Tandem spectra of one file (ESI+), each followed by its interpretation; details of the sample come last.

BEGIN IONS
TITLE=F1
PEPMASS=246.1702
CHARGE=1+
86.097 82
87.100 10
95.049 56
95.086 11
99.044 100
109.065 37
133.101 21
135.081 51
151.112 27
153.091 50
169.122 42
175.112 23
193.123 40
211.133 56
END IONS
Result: Composition C12H24NO4+; not identified further. RT 132 s.
Peaks: 95.049 C6H7O+ (loss of C6H17NO3) | 95.086 C7H11+ (loss of C5H13NO4) | 99.044 C5H7O2+ (loss of C7H17NO2) | 109.065 C7H9O+ (loss of C5H15NO3) | 133.101 C10H13+ (loss of C2H11NO4) | 135.081 C9H11O+ (loss of C3H13NO3) | 151.112 C10H15O+ (loss of C2H9NO3) | 153.091 C9H13O2+ (loss of C3H11NO2) | 169.122 C10H17O2+ (loss of C2H7NO2) | 175.112 C12H15O+ (loss of H9NO3) | 193.123 C12H17O2+ (loss of 2 H2O + NH3) | 211.133 C12H19O3+ (loss of H2O + NH3)

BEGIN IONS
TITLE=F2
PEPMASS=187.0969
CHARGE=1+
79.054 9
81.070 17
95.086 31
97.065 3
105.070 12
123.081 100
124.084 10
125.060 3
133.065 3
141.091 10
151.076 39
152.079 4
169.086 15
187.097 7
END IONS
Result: Composition C9H15O4+; not identified further. RT 132 s.
Peaks: 79.054 C6H7+ (loss of C3H8O4) | 81.070 C6H9+ (loss of C3H6O4) | 95.086 C7H11+ (loss of C2H4O4) | 105.070 C8H9+ (loss of CH6O4) | 123.081 C8H11O+ (loss of CH2O2 + H2O) | 141.091 C8H13O2+ (loss of CH2O2) | 151.076 C9H11O2+ (loss of 2 H2O) | 169.086 C9H13O3+ (loss of H2O) | 187.097 precursor

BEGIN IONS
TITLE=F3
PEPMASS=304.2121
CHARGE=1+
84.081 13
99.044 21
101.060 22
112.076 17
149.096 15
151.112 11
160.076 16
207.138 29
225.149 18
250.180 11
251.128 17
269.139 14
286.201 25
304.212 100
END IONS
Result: C15H30NO5+; most likely C15H29NO5 as [M+H]+. No structure assigned. RT 153 s.
Peaks: 84.081 C5H10N+ | 99.044 C5H7O2+ | 101.060 C5H9O2+ | 112.076 C6H10NO+ (loss of C9H20O4) | 149.096 C10H13O+ (loss of C5H17NO4) | 151.112 C10H15O+ (loss of C5H15NO4) | 160.076 C10H10NO+ (loss of C5H20O4) | 207.138 C13H19O2+ (loss of C2H11NO3) | 225.149 C13H21O3+ (loss of C2H9NO2) | 250.180 C15H24NO2+ (loss of 3 H2O) | 286.201 C15H28NO4+ (loss of H2O) | 304.212 precursor

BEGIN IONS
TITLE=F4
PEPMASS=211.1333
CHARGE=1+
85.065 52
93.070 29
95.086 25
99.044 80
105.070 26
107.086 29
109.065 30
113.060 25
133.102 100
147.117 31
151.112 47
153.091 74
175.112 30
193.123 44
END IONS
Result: Composition C12H19O3+; not identified further. RT 158 s.
Peaks: 85.065 C5H9O+ (loss of C7H10O2) | 93.070 C7H9+ (loss of C5H10O3) | 95.086 C7H11+ (loss of C5H8O3) | 99.044 C5H7O2+ (loss of C7H12O) | 105.070 C8H9+ (loss of C4H10O3) | 107.086 C8H11+ (loss of C4H8O3) | 109.065 C7H9O+ (loss of C5H10O2) | 113.060 C6H9O2+ (loss of C6H10O) | 133.102 C10H13+ (loss of C2H6O3) | 147.117 C11H15+ (loss of CH2O2 + H2O) | 151.112 C10H15O+ (loss of C2H4O2) | 153.091 C9H13O2+ (loss of C3H6O) | 175.112 C12H15O+ (loss of 2 H2O) | 193.123 C12H17O2+ (loss of H2O)

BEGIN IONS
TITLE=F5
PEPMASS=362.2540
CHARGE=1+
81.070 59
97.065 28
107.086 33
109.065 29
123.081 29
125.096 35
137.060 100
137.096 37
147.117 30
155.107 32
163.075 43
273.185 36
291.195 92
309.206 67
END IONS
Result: C18H36NO6+; most likely C18H32O6 as [M+NH4]+. No structure assigned. RT 187 s.
Peaks: 81.070 C6H9+ | 97.065 C6H9O+ | 107.086 C8H11+ | 109.065 C7H9O+ | 123.081 C8H11O+ | 125.096 C8H13O+ | 137.060 C8H9O2+ | 137.096 C9H13O+ | 147.117 C11H15+ | 155.107 C9H15O2+ | 163.075 C10H11O2+ (loss of C8H25NO4) | 273.185 C18H25O2+ (loss of H11NO4) | 291.195 C18H27O3+ (loss of H9NO3) | 309.206 C18H29O4+ (loss of 2 H2O + NH3)
Ranked candidates for C18H32O6 [M+NH4]+: 10% delta14-9-PhytoF, CCC(O)C=CC(O)C1CC(O)C(CCCCCCCC(=O)O)O1 | 9% delta14-10-PhytoF, CCC(O)C=CC1OC(C(O)CCCCCCCC(=O)O)CC1O | 81% none of these

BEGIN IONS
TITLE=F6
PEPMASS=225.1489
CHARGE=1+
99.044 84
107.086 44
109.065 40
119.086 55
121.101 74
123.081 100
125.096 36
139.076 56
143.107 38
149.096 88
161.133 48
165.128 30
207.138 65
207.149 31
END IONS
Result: Composition C13H21O3+; not identified further. RT 147 s.
Peaks: 99.044 C5H7O2+ (loss of C8H14O) | 107.086 C8H11+ (loss of C5H10O3) | 109.065 C7H9O+ (loss of C6H12O2) | 119.086 C9H11+ (loss of C4H10O3) | 121.101 C9H13+ (loss of C4H8O3) | 123.081 C8H11O+ (loss of C5H10O2) | 125.096 C8H13O+ (loss of C5H8O2) | 139.076 C8H11O2+ (loss of C5H10O) | 143.107 C8H15O2+ (loss of C5H6O) | 149.096 C10H13O+ (loss of C3H8O2) | 161.133 C12H17+ (loss of CH2O2 + H2O) | 165.128 C11H17O+ (loss of C2H4O2) | 207.138 C13H19O2+ (loss of H2O)

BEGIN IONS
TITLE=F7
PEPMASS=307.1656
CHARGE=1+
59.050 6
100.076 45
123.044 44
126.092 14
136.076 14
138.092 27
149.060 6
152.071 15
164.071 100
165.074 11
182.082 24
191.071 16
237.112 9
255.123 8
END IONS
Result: Best ion formula, uncertain: C16H23N2O4+. RT 173 s.
Peaks: 59.050 C3H7O+ | 100.076 C5H10NO+ | 123.044 C7H7O2+ (loss of C9H16N2O2) | 126.092 C7H12NO+ (loss of C9H11NO3) | 136.076 C8H10NO+ (loss of C8H13NO3) | 138.092 C8H12NO+ (loss of C8H11NO3) | 149.060 C9H9O2+ (loss of C7H14N2O2) | 152.071 C8H10NO2+ (loss of C8H13NO2) | 164.071 C9H10NO2+ (loss of C7H13NO2) | 182.082 C9H12NO3+ (loss of C7H11NO) | 191.071 C11H11O3+ (loss of C5H12N2O) | 237.112 C13H17O4+ (loss of C3H6N2)

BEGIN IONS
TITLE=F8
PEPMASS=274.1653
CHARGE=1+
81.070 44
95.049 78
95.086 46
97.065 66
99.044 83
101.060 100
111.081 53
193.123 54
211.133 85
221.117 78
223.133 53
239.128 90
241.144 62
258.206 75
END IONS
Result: Composition C13H24NO5+; not identified further. RT 154 s.
Peaks: 81.070 C6H9+ (loss of C7H15NO5) | 95.049 C6H7O+ (loss of C7H17NO4) | 95.086 C7H11+ (loss of C6H13NO5) | 97.065 C6H9O+ (loss of C7H15NO4) | 99.044 C5H7O2+ (loss of C8H17NO3) | 101.060 C5H9O2+ (loss of C8H15NO3) | 111.081 C7H11O+ (loss of C6H13NO4) | 193.123 C12H17O2+ (loss of CH7NO3) | 211.133 C12H19O3+ (loss of CH5NO2) | 221.117 C13H17O3+ (loss of 2 H2O + NH3) | 239.128 C13H19O4+ (loss of H2O + NH3)

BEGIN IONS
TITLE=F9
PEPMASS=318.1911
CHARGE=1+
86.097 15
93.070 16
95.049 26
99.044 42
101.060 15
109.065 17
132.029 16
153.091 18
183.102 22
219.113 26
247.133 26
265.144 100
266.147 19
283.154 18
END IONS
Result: C15H28NO6+; most likely C15H24O6 as [M+NH4]+. No structure assigned. RT 135 s.
Peaks: 93.070 C7H9+ | 95.049 C6H7O+ | 99.044 C5H7O2+ | 101.060 C5H9O2+ | 109.065 C7H9O+ | 153.091 C9H13O2+ (loss of C6H15NO4) | 183.102 C10H15O3+ (loss of C5H13NO3) | 247.133 C15H19O3+ (loss of H9NO3) | 265.144 C15H21O4+ (loss of 2 H2O + NH3) | 283.154 C15H23O5+ (loss of H2O + NH3)

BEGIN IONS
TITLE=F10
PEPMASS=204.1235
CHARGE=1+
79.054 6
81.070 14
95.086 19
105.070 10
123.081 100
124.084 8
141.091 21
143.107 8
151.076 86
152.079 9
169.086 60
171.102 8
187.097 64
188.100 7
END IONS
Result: C9H18NO4+; most likely C9H14O4 as [M+NH4]+. No structure assigned. RT 133 s.
Peaks: 79.054 C6H7+ (loss of C3H11NO4) | 81.070 C6H9+ (loss of C3H9NO4) | 95.086 C7H11+ (loss of C2H7NO4) | 105.070 C8H9+ (loss of CH9NO4) | 123.081 C8H11O+ (loss of CH7NO3) | 141.091 C8H13O2+ (loss of CH5NO2) | 143.107 C8H15O2+ (loss of CH3NO2) | 151.076 C9H11O2+ (loss of 2 H2O + NH3) | 169.086 C9H13O3+ (loss of H2O + NH3) | 187.097 C9H15O4+ (loss of NH3)

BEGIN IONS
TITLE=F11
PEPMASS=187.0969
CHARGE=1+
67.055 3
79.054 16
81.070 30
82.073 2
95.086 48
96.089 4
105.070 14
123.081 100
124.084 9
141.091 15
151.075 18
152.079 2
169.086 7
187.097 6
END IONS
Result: Composition C9H15O4+; not identified further. RT 143 s.
Peaks: 79.054 C6H7+ (loss of C3H8O4) | 81.070 C6H9+ (loss of C3H6O4) | 95.086 C7H11+ (loss of C2H4O4) | 105.070 C8H9+ (loss of CH6O4) | 123.081 C8H11O+ (loss of CH2O2 + H2O) | 141.091 C8H13O2+ (loss of CH2O2) | 151.075 C9H11O2+ (loss of 2 H2O) | 169.086 C9H13O3+ (loss of H2O) | 187.097 precursor

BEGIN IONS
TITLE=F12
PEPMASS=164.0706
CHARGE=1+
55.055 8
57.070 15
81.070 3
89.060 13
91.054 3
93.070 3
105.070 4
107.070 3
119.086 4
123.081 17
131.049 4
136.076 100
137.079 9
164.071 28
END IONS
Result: Composition C9H10NO2+; not identified further. RT 173 s.
Peaks: 55.055 C4H7+ (loss of C5H3NO2) | 136.076 C8H10NO+ (loss of CO) | 164.071 precursor

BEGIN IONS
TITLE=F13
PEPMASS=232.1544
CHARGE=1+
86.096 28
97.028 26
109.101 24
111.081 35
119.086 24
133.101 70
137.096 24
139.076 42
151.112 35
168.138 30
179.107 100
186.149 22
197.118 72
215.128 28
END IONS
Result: Composition C11H22NO4+; not identified further. RT 142 s.
Peaks: 97.028 C5H5O2+ (loss of C6H17NO2) | 109.101 C8H13+ (loss of C3H9NO4) | 111.081 C7H11O+ (loss of C4H11NO3) | 119.086 C9H11+ (loss of C2H11NO4) | 133.101 C10H13+ (loss of CH9NO4) | 137.096 C9H13O+ (loss of C2H9NO3) | 139.076 C8H11O2+ (loss of C3H11NO2) | 151.112 C10H15O+ (loss of CH7NO3) | 168.138 C10H18NO+ (loss of CH2O2 + H2O) | 179.107 C11H15O2+ (loss of 2 H2O + NH3) | 186.149 C10H20NO2+ (loss of CH2O2) | 197.118 C11H17O3+ (loss of H2O + NH3) | 215.128 C11H19O4+ (loss of NH3)

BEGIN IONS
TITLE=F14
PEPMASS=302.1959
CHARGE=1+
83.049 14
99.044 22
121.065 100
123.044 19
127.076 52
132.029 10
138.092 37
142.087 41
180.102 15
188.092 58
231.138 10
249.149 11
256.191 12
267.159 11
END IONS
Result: C15H28NO5+; most likely C15H27NO5 as [M+H]+. No structure assigned. RT 168 s.
Peaks: 83.049 C5H7O+ | 99.044 C5H7O2+ | 121.065 C8H9O+ (loss of C7H19NO4) | 123.044 C7H7O2+ (loss of C8H21NO3) | 127.076 C7H11O2+ (loss of C8H17NO3) | 132.029 C4H6NO4+ (loss of C11H22O) | 138.092 C8H12NO+ (loss of C7H16O4) | 142.087 C7H12NO2+ (loss of C8H16O3) | 188.092 C8H14NO4+ (loss of C7H14O) | 231.138 C15H19O2+ (loss of H9NO3) | 249.149 C15H21O3+ (loss of 2 H2O + NH3) | 256.191 C14H26NO3+ (loss of CH2O2) | 267.159 C15H23O4+ (loss of H2O + NH3)

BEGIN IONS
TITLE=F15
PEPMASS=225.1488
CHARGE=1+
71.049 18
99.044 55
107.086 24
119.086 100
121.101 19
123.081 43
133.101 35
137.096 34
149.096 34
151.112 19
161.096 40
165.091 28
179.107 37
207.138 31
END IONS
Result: C13H21O3+; most likely C13H20O3 as [M+H]+. No structure assigned. RT 158 s.
Peaks: 71.049 C4H7O+ (loss of C9H14O2) | 99.044 C5H7O2+ (loss of C8H14O) | 107.086 C8H11+ (loss of C5H10O3) | 119.086 C9H11+ (loss of C4H10O3) | 121.101 C9H13+ (loss of C4H8O3) | 123.081 C8H11O+ (loss of C5H10O2) | 133.101 C10H13+ (loss of C3H8O3) | 137.096 C9H13O+ (loss of C4H8O2) | 149.096 C10H13O+ (loss of C3H8O2) | 151.112 C10H15O+ (loss of C3H6O2) | 161.096 C11H13O+ (loss of C2H8O2) | 165.091 C10H13O2+ (loss of C3H8O) | 179.107 C11H15O2+ (loss of C2H6O) | 207.138 C13H19O2+ (loss of H2O)

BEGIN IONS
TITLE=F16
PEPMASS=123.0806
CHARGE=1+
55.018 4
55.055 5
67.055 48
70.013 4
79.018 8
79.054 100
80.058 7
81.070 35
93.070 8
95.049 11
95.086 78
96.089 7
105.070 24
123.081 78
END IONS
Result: Composition C8H11O+; not identified further. RT 144 s.
Peaks: 55.018 C3H3O+ (loss of C5H8) | 55.055 C4H7+ (loss of C4H4O) | 67.055 C5H7+ (loss of C3H4O) | 79.018 C5H3O+ (loss of C3H8) | 79.054 C6H7+ (loss of C2H4O) | 81.070 C6H9+ (loss of C2H2O) | 93.070 C7H9+ (loss of CH2O) | 95.049 C6H7O+ (loss of C2H4) | 95.086 C7H11+ (loss of CO) | 105.070 C8H9+ (loss of H2O) | 123.081 precursor

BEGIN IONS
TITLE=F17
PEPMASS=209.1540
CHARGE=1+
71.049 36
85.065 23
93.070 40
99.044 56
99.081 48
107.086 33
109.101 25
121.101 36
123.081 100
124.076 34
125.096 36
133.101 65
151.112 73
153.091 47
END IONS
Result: Composition C13H21O2+; not identified further. RT 159 s.
Peaks: 71.049 C4H7O+ (loss of C9H14O) | 85.065 C5H9O+ (loss of C8H12O) | 93.070 C7H9+ (loss of C6H12O2) | 99.044 C5H7O2+ (loss of C8H14) | 99.081 C6H11O+ (loss of C7H10O) | 107.086 C8H11+ (loss of C5H10O2) | 109.101 C8H13+ (loss of C5H8O2) | 121.101 C9H13+ (loss of C4H8O2) | 123.081 C8H11O+ (loss of C5H10O) | 125.096 C8H13O+ (loss of C5H8O) | 133.101 C10H13+ (loss of C3H8O2) | 151.112 C10H15O+ (loss of C3H6O) | 153.091 C9H13O2+ (loss of C4H8)

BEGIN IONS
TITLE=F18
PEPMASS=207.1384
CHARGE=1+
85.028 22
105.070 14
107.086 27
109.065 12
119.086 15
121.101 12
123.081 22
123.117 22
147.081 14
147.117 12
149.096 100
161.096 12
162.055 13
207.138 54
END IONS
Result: Composition C13H19O2+; not identified further. RT 136 s.
Peaks: 85.028 C4H5O2+ (loss of C9H14) | 105.070 C8H9+ (loss of C5H10O2) | 107.086 C8H11+ (loss of C5H8O2) | 109.065 C7H9O+ (loss of C6H10O) | 119.086 C9H11+ (loss of C4H8O2) | 121.101 C9H13+ (loss of C4H6O2) | 123.081 C8H11O+ (loss of C5H8O) | 123.117 C9H15+ (loss of C4H4O2) | 147.081 C10H11O+ (loss of C3H8O) | 147.117 C11H15+ (loss of C2H4O2) | 149.096 C10H13O+ (loss of C3H6O) | 161.096 C11H13O+ (loss of C2H6O) | 207.138 precursor

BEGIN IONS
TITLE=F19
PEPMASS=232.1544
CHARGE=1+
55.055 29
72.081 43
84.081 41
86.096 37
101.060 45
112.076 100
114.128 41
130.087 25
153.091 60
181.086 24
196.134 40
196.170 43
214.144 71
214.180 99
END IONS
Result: Composition C11H22NO4+; not identified further. RT 153 s.
Peaks: 55.055 C4H7+ (loss of C7H15NO4) | 72.081 C4H10N+ (loss of C7H12O4) | 84.081 C5H10N+ (loss of C6H12O4) | 86.096 C5H12N+ (loss of C6H10O4) | 101.060 C5H9O2+ (loss of C6H13NO2) | 112.076 C6H10NO+ (loss of C5H12O3) | 114.128 C7H16N+ (loss of C4H6O4) | 130.087 C6H12NO2+ (loss of C5H10O2) | 153.091 C9H13O2+ (loss of C2H9NO2) | 196.134 C11H18NO2+ (loss of 2 H2O) | 214.144 C11H20NO3+ (loss of H2O)

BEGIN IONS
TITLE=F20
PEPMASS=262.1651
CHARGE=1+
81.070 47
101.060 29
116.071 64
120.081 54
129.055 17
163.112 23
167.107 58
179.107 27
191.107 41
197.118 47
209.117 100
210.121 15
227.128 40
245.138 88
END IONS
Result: Composition C12H24NO5+; not identified further. RT 137 s.
Peaks: 81.070 C6H9+ (loss of C6H15NO5) | 101.060 C5H9O2+ (loss of C7H15NO3) | 129.055 C6H9O3+ (loss of C6H15NO2) | 163.112 C11H15O+ (loss of CH9NO4) | 167.107 C10H15O2+ (loss of C2H9NO3) | 179.107 C11H15O2+ (loss of CH9NO3) | 191.107 C12H15O2+ (loss of H9NO3) | 197.118 C11H17O3+ (loss of CH7NO2) | 209.117 C12H17O3+ (loss of 2 H2O + NH3) | 227.128 C12H19O4+ (loss of H2O + NH3) | 245.138 C12H21O5+ (loss of NH3)

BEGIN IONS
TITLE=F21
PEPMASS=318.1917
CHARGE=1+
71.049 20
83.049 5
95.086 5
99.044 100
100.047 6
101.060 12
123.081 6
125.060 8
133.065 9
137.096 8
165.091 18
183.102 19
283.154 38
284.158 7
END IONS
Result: C15H28NO6+; most likely C15H24O6 as [M+NH4]+. No structure assigned. RT 179 s.
Peaks: 71.049 C4H7O+ | 83.049 C5H7O+ | 95.086 C7H11+ | 99.044 C5H7O2+ | 101.060 C5H9O2+ | 123.081 C8H11O+ (loss of C7H17NO5) | 125.060 C7H9O2+ (loss of C8H19NO4) | 133.065 C9H9O+ (loss of C6H19NO5) | 137.096 C9H13O+ (loss of C6H15NO5) | 165.091 C10H13O2+ (loss of C5H15NO4) | 183.102 C10H15O3+ (loss of C5H13NO3) | 283.154 C15H23O5+ (loss of H2O + NH3)

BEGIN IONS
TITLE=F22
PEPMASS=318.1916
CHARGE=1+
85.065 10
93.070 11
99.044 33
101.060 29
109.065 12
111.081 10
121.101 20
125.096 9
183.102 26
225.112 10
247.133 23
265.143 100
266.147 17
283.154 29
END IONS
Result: C15H28NO6+; most likely C15H24O6 as [M+NH4]+. No structure assigned. RT 166 s.
Peaks: 85.065 C5H9O+ | 93.070 C7H9+ | 99.044 C5H7O2+ | 101.060 C5H9O2+ | 109.065 C7H9O+ | 111.081 C7H11O+ | 121.101 C9H13+ (loss of C6H15NO6) | 125.096 C8H13O+ (loss of C7H15NO5) | 183.102 C10H15O3+ (loss of C5H13NO3) | 225.112 C12H17O4+ (loss of C3H11NO2) | 247.133 C15H19O3+ (loss of H9NO3) | 265.143 C15H21O4+ (loss of 2 H2O + NH3) | 283.154 C15H23O5+ (loss of H2O + NH3)

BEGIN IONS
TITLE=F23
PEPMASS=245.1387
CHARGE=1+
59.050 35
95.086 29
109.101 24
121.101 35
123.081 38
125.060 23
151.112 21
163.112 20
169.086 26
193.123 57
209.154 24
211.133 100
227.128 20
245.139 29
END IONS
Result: Level 4: C12H20O5 | [M+H]+. RT 162 s.
Peaks: 59.050 C3H7O+ (loss of C9H14O4) | 95.086 C7H11+ (loss of C5H10O5) | 109.101 C8H13+ (loss of C4H8O5) | 121.101 C9H13+ (loss of C3H8O5) | 123.081 C8H11O+ (loss of C4H10O4) | 125.060 C7H9O2+ (loss of C5H12O3) | 151.112 C10H15O+ (loss of C2H6O4) | 163.112 C11H15O+ (loss of CH6O4) | 169.086 C9H13O3+ (loss of C3H8O2) | 227.128 C12H19O4+ (loss of H2O) | 245.139 precursor

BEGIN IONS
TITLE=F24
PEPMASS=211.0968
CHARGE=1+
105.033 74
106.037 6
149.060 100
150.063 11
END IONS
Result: C11H15O4+; most likely C11H14O4 as [M+H]+. No structure assigned. RT 189 s.
Peaks: 105.033 C7H5O+ (loss of C4H10O3) | 149.060 C9H9O2+ (loss of C2H6O2)
Ranked candidates for C11H14O4 [M+H]+: 60% 2-(2-Hydroxyethoxy)ethyl benzoate, O=C(OCCOCCO)c1ccccc1 | 40% none of these

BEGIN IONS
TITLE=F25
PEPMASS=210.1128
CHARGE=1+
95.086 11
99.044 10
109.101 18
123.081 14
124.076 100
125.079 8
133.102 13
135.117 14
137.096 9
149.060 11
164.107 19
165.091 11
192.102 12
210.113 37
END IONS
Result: C11H16NO3+; most likely C11H15NO3 as [M+H]+. No structure assigned. RT 177 s.
Peaks: 95.086 C7H11+ (loss of C4H5NO3) | 99.044 C5H7O2+ (loss of C6H9NO) | 109.101 C8H13+ (loss of C3H3NO3) | 123.081 C8H11O+ (loss of C3H5NO2) | 124.076 C7H10NO+ (loss of C4H6O2) | 133.102 C10H13+ (loss of CH3NO3) | 135.117 C10H15+ (loss of CHNO3) | 137.096 C9H13O+ (loss of C2H3NO2) | 149.060 C9H9O2+ (loss of C2H7NO) | 164.107 C10H14NO+ (loss of CH2O2) | 165.091 C10H13O2+ (loss of CH3NO) | 192.102 C11H14NO2+ (loss of H2O) | 210.113 precursor

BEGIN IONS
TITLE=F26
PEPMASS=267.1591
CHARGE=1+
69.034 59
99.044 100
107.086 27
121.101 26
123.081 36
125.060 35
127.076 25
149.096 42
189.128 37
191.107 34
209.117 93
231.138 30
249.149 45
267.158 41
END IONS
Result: Composition C15H23O4+; not identified further. RT 187 s.
Peaks: 69.034 C4H5O+ (loss of C11H18O3) | 99.044 C5H7O2+ (loss of C10H16O2) | 107.086 C8H11+ (loss of C7H12O4) | 121.101 C9H13+ (loss of C6H10O4) | 123.081 C8H11O+ (loss of C7H12O3) | 125.060 C7H9O2+ (loss of C8H14O2) | 127.076 C7H11O2+ (loss of C8H12O2) | 149.096 C10H13O+ (loss of C5H10O3) | 189.128 C13H17O+ (loss of C2H6O3) | 191.107 C12H15O2+ (loss of C3H8O2) | 209.117 C12H17O3+ (loss of C3H6O) | 231.138 C15H19O2+ (loss of 2 H2O) | 249.149 C15H21O3+ (loss of H2O) | 267.158 precursor

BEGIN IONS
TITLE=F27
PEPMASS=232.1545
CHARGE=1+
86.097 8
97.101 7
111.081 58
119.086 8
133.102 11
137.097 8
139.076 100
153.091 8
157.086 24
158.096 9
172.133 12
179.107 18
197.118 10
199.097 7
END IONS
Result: Composition C11H22NO4+; not identified further. RT 131 s.
Peaks: 97.101 C7H13+ (loss of C4H9NO4) | 111.081 C7H11O+ (loss of C4H11NO3) | 119.086 C9H11+ (loss of C2H11NO4) | 133.102 C10H13+ (loss of CH9NO4) | 137.097 C9H13O+ (loss of C2H9NO3) | 139.076 C8H11O2+ (loss of C3H11NO2) | 153.091 C9H13O2+ (loss of C2H9NO2) | 157.086 C8H13O3+ (loss of C3H9NO) | 172.133 C9H18NO2+ (loss of C2H4O2) | 179.107 C11H15O2+ (loss of 2 H2O + NH3) | 197.118 C11H17O3+ (loss of H2O + NH3)

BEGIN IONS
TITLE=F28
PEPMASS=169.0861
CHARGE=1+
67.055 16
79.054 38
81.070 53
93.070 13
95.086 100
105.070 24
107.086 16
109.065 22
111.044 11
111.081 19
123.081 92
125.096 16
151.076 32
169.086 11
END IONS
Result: Composition C9H13O3+; not identified further. RT 148 s.
Peaks: 67.055 C5H7+ (loss of C4H6O3) | 79.054 C6H7+ (loss of C3H6O3) | 81.070 C6H9+ (loss of C3H4O3) | 93.070 C7H9+ (loss of C2H4O3) | 95.086 C7H11+ (loss of C2H2O3) | 105.070 C8H9+ (loss of CH2O2 + H2O) | 107.086 C8H11+ (loss of CH2O3) | 109.065 C7H9O+ (loss of C2H4O2) | 111.044 C6H7O2+ (loss of C3H6O) | 111.081 C7H11O+ (loss of C2H2O2) | 123.081 C8H11O+ (loss of CH2O2) | 125.096 C8H13O+ (loss of CO2) | 151.076 C9H11O2+ (loss of H2O) | 169.086 precursor

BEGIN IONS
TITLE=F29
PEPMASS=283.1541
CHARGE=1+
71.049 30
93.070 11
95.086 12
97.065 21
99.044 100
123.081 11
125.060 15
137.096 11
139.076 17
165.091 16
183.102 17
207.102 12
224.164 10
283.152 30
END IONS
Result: Composition C15H23O5+; not identified further. RT 179 s.
Peaks: 71.049 C4H7O+ | 93.070 C7H9+ (loss of C8H14O5) | 95.086 C7H11+ (loss of C8H12O5) | 97.065 C6H9O+ (loss of C9H14O4) | 99.044 C5H7O2+ (loss of C10H16O3) | 123.081 C8H11O+ (loss of C7H12O4) | 125.060 C7H9O2+ (loss of C8H14O3) | 137.096 C9H13O+ (loss of C6H10O4) | 139.076 C8H11O2+ (loss of C7H12O3) | 165.091 C10H13O2+ (loss of C5H10O3) | 183.102 C10H15O3+ (loss of C5H8O2) | 207.102 C12H15O3+ (loss of C3H8O2) | 283.152 precursor

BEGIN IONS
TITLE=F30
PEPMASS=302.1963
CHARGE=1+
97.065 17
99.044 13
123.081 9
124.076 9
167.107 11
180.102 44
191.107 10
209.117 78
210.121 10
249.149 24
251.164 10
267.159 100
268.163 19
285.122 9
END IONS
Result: C15H28NO5+; most likely C15H24O5 as [M+NH4]+. No structure assigned. RT 178 s.
Peaks: 97.065 C6H9O+ | 99.044 C5H7O2+ | 123.081 C8H11O+ (loss of C7H17NO4) | 167.107 C10H15O2+ (loss of C5H13NO3) | 191.107 C12H15O2+ (loss of C3H13NO3) | 209.117 C12H17O3+ (loss of C3H11NO2) | 249.149 C15H21O3+ (loss of 2 H2O + NH3) | 267.159 C15H23O4+ (loss of H2O + NH3)

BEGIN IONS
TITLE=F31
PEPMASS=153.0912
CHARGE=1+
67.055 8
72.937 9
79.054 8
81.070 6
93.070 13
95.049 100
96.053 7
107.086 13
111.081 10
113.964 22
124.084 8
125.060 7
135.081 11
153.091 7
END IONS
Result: Composition C9H13O2+; not identified further. RT 132 s.
Peaks: 67.055 C5H7+ (loss of C4H6O2) | 79.054 C6H7+ (loss of C3H6O2) | 81.070 C6H9+ (loss of C3H4O2) | 93.070 C7H9+ (loss of C2H4O2) | 95.049 C6H7O+ (loss of C3H6O) | 107.086 C8H11+ (loss of CH2O2) | 111.081 C7H11O+ (loss of C2H2O) | 125.060 C7H9O2+ (loss of C2H4) | 135.081 C9H11O+ (loss of H2O) | 153.091 precursor

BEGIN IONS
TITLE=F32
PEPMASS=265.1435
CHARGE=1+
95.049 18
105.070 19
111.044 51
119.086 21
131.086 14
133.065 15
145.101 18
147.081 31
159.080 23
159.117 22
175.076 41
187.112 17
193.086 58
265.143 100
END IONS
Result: Composition C15H21O4+; not identified further. RT 147 s.
Peaks: 95.049 C6H7O+ (loss of C9H14O3) | 105.070 C8H9+ (loss of C7H12O4) | 111.044 C6H7O2+ (loss of C9H14O2) | 119.086 C9H11+ (loss of C6H10O4) | 131.086 C10H11+ (loss of C5H10O4) | 133.065 C9H9O+ (loss of C6H12O3) | 145.101 C11H13+ (loss of C4H8O4) | 147.081 C10H11O+ (loss of C5H10O3) | 159.080 C11H11O+ (loss of C4H10O3) | 159.117 C12H15+ (loss of C3H6O4) | 175.076 C11H11O2+ (loss of C4H10O2) | 187.112 C13H15O+ (loss of C2H6O3) | 193.086 C11H13O3+ (loss of C4H8O) | 265.143 precursor

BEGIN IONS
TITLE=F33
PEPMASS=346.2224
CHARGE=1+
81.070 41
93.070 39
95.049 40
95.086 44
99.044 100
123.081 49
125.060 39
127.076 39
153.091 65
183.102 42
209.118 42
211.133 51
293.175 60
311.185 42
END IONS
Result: Composition C17H32NO6+; not identified further. RT 180 s.
Peaks: 81.070 C6H9+ | 93.070 C7H9+ | 95.049 C6H7O+ | 95.086 C7H11+ | 99.044 C5H7O2+ | 123.081 C8H11O+ | 125.060 C7H9O2+ | 127.076 C7H11O2+ | 153.091 C9H13O2+ (loss of C8H19NO4) | 183.102 C10H15O3+ (loss of C7H17NO3) | 211.133 C12H19O3+ (loss of C5H13NO3) | 293.175 C17H25O4+ (loss of 2 H2O + NH3) | 311.185 C17H27O5+ (loss of H2O + NH3)

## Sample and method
Sample origin: Homo sapiens
Instrument: Q Exactive
Study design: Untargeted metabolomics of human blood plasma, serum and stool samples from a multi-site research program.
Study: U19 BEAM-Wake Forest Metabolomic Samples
